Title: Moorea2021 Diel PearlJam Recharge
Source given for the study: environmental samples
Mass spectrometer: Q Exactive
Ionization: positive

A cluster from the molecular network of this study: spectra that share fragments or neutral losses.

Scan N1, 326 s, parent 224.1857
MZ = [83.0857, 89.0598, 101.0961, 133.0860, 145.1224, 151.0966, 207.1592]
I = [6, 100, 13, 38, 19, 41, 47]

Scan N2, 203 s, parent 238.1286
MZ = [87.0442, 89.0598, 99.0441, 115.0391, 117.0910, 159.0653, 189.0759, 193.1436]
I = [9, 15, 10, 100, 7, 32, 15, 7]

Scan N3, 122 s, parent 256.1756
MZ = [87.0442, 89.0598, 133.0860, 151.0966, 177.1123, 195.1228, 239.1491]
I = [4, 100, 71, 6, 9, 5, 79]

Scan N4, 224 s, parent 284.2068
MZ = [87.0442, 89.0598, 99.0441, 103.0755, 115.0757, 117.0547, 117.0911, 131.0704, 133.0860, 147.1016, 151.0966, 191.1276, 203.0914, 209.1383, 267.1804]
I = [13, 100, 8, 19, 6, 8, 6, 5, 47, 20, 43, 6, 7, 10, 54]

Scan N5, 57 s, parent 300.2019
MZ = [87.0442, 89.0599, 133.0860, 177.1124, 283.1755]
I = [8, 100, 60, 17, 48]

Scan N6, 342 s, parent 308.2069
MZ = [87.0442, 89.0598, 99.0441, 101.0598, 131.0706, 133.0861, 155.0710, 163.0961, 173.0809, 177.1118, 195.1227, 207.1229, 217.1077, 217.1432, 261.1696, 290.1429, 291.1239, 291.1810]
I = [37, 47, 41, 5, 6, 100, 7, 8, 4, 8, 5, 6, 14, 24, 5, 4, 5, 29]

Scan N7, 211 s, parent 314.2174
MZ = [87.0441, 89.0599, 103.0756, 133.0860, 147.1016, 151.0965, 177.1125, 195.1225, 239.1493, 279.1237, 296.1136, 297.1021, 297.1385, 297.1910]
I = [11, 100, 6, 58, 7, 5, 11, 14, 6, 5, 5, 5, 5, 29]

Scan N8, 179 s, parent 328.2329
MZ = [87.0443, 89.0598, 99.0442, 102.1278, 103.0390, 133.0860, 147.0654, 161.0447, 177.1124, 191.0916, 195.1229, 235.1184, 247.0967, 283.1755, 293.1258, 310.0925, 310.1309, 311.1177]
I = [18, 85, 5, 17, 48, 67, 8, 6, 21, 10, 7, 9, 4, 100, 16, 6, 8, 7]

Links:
N5 - N3: 44.0263 (+C2H4O)
N7 - N5: 14.0155 (+CH2)
N8 - N5: 28.0310 (+C2H4)
N3 - N1: 31.9899 (+O2)
N4 - N3: 28.0312 (+C2H4)
N3 - N2: 18.0470 (+CH6)
N6 - N3: 52.0313 (+C4H4)

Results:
N5: C12H26O7, seen as [M+NH4]+; assigned to Hexaethylene glycol, OCCOCCOCCOCCOCCOCCO. Class: Organooxygen compounds. (p = 0.93)
N3: C10H22O6, seen as [M+NH4]+; assigned to pentaethylene glycol, OCCOCCOCCOCCOCCO. (p = 0.91)
N7: Ion C13H32NO7+, likely [M+NH4]+ of C13H28O7; structure open.
N8: Ion C14H34NO7+, likely [M+NH4]+ of C14H30O7; structure open. Class: Organooxygen compounds.
N1: C10H22O4, seen as [M+NH4]+; assigned to Triethylene glycol monobutyl ether, CCCCOCCOCCOCCO. Class: Organooxygen compounds. (p = 0.96)
N4: Ion C12H30NO6+, likely [M+NH4]+ of C12H26O6; structure open. Class: Organooxygen compounds. (p = 0.95)
N2: Ion formula C9H20NO6+; adduct and structure open.
N6: Ion C14H30NO6+, likely [M+NH4]+ of C14H26O6; structure open. (p = 0.98)
